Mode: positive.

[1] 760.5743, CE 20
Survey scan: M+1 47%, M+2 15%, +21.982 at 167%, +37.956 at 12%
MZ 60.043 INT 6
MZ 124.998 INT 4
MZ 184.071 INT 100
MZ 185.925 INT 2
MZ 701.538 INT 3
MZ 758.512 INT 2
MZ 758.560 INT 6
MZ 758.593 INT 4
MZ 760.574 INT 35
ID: Likely formula C42H82NO8P ([M+H]+, ion C42H83NO8P+). Likely class: Glycerophospholipids. Estimated probability 0.94. Retention time: 1169 s.
Peak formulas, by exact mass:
- 760.574 C42H83NO8P+ (precursor)
- 184.071 C5H15NO4P+
- 60.043 C2H6NO+

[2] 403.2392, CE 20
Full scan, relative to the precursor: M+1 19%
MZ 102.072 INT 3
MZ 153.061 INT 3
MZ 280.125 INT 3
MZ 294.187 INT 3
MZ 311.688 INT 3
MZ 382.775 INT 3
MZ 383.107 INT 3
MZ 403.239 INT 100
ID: Unassigned. Retention time: 1171 s.

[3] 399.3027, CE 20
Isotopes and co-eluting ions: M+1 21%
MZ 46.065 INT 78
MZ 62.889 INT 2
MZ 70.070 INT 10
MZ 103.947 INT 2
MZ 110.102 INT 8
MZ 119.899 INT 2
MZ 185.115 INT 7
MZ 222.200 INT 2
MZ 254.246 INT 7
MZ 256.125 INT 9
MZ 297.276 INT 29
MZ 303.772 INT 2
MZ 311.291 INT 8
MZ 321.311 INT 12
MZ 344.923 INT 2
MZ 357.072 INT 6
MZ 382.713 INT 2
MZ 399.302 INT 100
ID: No confident match or formula. Retention time: 1178 s.

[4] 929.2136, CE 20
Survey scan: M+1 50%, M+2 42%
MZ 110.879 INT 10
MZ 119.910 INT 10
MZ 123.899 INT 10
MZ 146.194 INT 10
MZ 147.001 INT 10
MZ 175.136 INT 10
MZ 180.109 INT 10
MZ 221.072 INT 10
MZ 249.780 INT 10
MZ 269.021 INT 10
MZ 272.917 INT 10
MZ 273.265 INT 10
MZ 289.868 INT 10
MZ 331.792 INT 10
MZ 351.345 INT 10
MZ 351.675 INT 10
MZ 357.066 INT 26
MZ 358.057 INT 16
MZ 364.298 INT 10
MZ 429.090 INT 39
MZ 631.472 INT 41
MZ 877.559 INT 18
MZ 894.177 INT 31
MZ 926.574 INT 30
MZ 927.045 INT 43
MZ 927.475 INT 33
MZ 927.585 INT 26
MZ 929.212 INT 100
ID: No confident match or formula. Retention time: 1179 s.

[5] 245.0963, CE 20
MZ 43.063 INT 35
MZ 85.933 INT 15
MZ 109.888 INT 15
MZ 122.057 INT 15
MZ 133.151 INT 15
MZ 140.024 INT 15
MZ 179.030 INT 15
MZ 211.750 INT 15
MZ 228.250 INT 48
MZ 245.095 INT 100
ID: Unknown. Retention time: 1189 s.

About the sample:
Species: Homo sapiens
Instrument: Bruker TIMS tof MS
Preparation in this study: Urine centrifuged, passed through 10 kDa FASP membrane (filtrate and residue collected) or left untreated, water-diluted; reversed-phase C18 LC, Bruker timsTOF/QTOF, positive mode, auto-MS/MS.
Material: urine
Extract: untreated raw urine
Sample metadata: sample source: Urine; chromatography: Reversed phase; Bruker Intensity Solo 1.8 C18-2 (2.1 × 100 mm 1.8 μm 90 Å); factor: Metabolite peak Area
Study: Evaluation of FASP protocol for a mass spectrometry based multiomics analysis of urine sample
